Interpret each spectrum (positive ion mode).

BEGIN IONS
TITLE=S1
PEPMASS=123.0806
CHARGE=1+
123.081 999 precursor
95.086 270 C7H11+ loss of CO
67.055 136 C5H7+ loss of C3H4O
79.054 121 C6H7+ loss of C2H4O
81.070 90 C6H9+ loss of C2H2O
93.070 44 C7H9+ loss of CH2O
95.049 38 C6H7O+ loss of C2H4
105.070 34 C8H9+ loss of H2O
79.018 19 C5H3O+ loss of C3H8
96.089 16
55.018 15 C3H3O+ loss of C5H8
55.055 15 C4H7+ loss of C4H4O
96.044 14
100.024 12
88.023 12
81.034 11 C5H5O+ loss of C3H6
105.034 10
80.058 6
89.060 6
94.073 5
END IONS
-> Composition C8H11O+; not identified further. Elutes at 2.5 min.

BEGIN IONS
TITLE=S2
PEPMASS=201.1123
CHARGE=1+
151.076 999 C9H11O2+ loss of CH6O2
123.081 981 C8H11O+ loss of C2H6O3
105.070 239 C8H9+ loss of C2H8O4
95.086 160 C7H11+ loss of C3H6O4
152.079 104
124.084 86
133.065 79 C9H9O+ loss of CH8O3
81.070 66 C6H9+ loss of C4H8O4
79.054 48 C6H7+ loss of C4H10O4
183.102 47 C10H15O3+ loss of H2O
169.086 27
141.091 22
END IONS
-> Composition C10H17O4+; not identified further. Elutes at 2.5 min.

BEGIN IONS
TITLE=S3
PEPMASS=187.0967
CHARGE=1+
123.081 999 C8H11O+ loss of CH2O2 + H2O
95.086 631 C7H11+ loss of C2H4O4
137.096 456
111.081 329 C7H11O+ loss of C2H4O3
81.070 293 C6H9+ loss of C3H6O4
151.076 284 C9H11O2+ loss of 2 H2O
125.096 277 C8H13O+ loss of CH2O3
109.101 215 C8H13+ loss of CH2O4
153.091 203
141.091 182 C8H13O2+ loss of CH2O2
119.086 172
79.055 156 C6H7+ loss of C3H8O4
169.086 153 C9H13O3+ loss of H2O
83.086 140 C6H11+ loss of C3H4O4
109.065 137 C7H9O+ loss of C2H6O3
93.070 122 C7H9+ loss of C2H6O4
105.070 118 C8H9+ loss of CH6O4
67.055 102 C5H7+ loss of C4H8O4
119.975 97
116.952 96
155.107 94
187.097 85 precursor
163.941 82
69.034 79 C4H5O+ loss of C5H10O3
107.086 75 C8H11+ loss of CH4O4
124.084 73
69.070 70 C5H9+ loss of C4H6O4
97.065 59 C6H9O+ loss of C3H6O3
55.935 59
118.968 56
154.095 56
171.102 55
128.951 53
71.050 51 C4H7O+ loss of C5H8O3
138.100 50
96.089 49
END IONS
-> Composition C9H15O4+; not identified further. Elutes at 2.5 min.

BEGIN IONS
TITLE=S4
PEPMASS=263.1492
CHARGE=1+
159.065 999 C7H11O4+ loss of C5H12O2
113.060 584 C6H9O2+ loss of C6H14O4
141.055 457 C7H9O3+ loss of C5H14O3
87.081 353 C5H11O+ loss of C7H12O5
105.091 345 C5H13O2+ loss of C7H10O4
69.070 317 C5H9+ loss of C7H14O6
163.076 288 C10H11O2+ loss of C2H12O4
137.060 276 C8H9O2+ loss of C4H14O4
213.112 250 C11H17O4+ loss of CH6O2
135.081 182 C9H11O+ loss of C3H12O5
227.128 167 C12H19O4+ loss of 2 H2O
195.102 155 C11H15O3+ loss of CH8O3
151.075 140 C9H11O2+ loss of C3H12O4
123.044 135 C7H7O2+ loss of C5H16O4
121.065 107 C8H9O+ loss of C4H14O5
160.068 90
199.097 89 C10H15O4+ loss of C2H8O2
123.080 82 C8H11O+ loss of C4H12O5
183.102 81 C10H15O3+ loss of C2H8O3
109.065 78 C7H9O+ loss of C5H14O5
71.049 76 C4H7O+ loss of C8H16O5
85.029 72 C4H5O2+ loss of C8H18O4
93.070 68 C7H9+ loss of C5H14O6
205.045 60
117.070 52 C9H9+ loss of C3H14O6
177.091 50 C11H13O2+ loss of CH10O4
201.112 49 C10H17O4+ loss of C2H6O2
187.097 49 C9H15O4+ loss of C3H8O2
191.107 44 C12H15O2+ loss of H8O4
153.091 41 C9H13O2+ loss of C3H10O4
187.034 40
79.054 39
95.086 38
223.056 37
67.055 35
95.049 35
END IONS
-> C12H23O6+; most likely C12H22O6 as [M+H]+. No structure assigned. Elutes at 2.5 min.

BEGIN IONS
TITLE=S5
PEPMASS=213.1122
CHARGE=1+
177.091 999 C11H13O2+ loss of 2 H2O
145.050 886 C6H9O4+ loss of C5H8
85.029 797 C4H5O2+ loss of C7H12O2
149.096 709 C10H13O+ loss of CH2O2 + H2O
195.102 569 C11H15O3+ loss of H2O
127.039 511 C6H7O3+ loss of C5H10O
69.070 484 C5H9+ loss of C6H8O4
213.112 402 precursor
107.086 319 C8H11+ loss of C3H6O4
167.107 248 C10H15O2+ loss of CH2O2
131.086 229 C10H11+ loss of CH6O4
137.060 215 C8H9O2+ loss of C3H8O2
133.101 186 C10H13+ loss of CH4O4
115.076 186 C6H11O2+ loss of C5H6O2
179.107 184
155.071 181 C8H11O3+ loss of C3H6O
95.049 166 C6H7O+ loss of C5H10O3
113.060 165 C6H9O2+ loss of C5H8O2
93.070 165 C7H9+ loss of C4H8O4
126.128 152
88.076 152
178.095 151
135.081 148 C9H11O+ loss of C2H6O3
151.112 147 C10H15O+ loss of CH2O3
153.091 147 C9H13O2+ loss of C2H4O2
159.081 142 C11H11O+ loss of 3 H2O
109.101 137 C8H13+ loss of C3H4O4
150.100 127
91.054 124 C7H7+ loss of C4H10O4
71.049 120 C4H7O+ loss of C7H10O3
67.055 116 C5H7+ loss of C6H10O4
109.065 114 C7H9O+ loss of C4H8O3
129.055 113 C6H9O3+ loss of C5H8O
150.063 111
137.096 111 C9H13O+ loss of C2H4O3
83.049 107 C5H7O+ loss of C6H10O3
END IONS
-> Precursor ion composition C11H17O4+; no structure assigned. May be an in-source fragment of S4. Elutes at 2.6 min.

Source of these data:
Organism or sample type: Mus musculus
MS platform: Q Exactive
Study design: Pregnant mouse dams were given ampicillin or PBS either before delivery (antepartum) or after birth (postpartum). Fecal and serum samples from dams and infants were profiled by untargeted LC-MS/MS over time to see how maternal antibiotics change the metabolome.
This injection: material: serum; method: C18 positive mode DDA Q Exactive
Data set: Maternal Infant Mouse Antibiotics
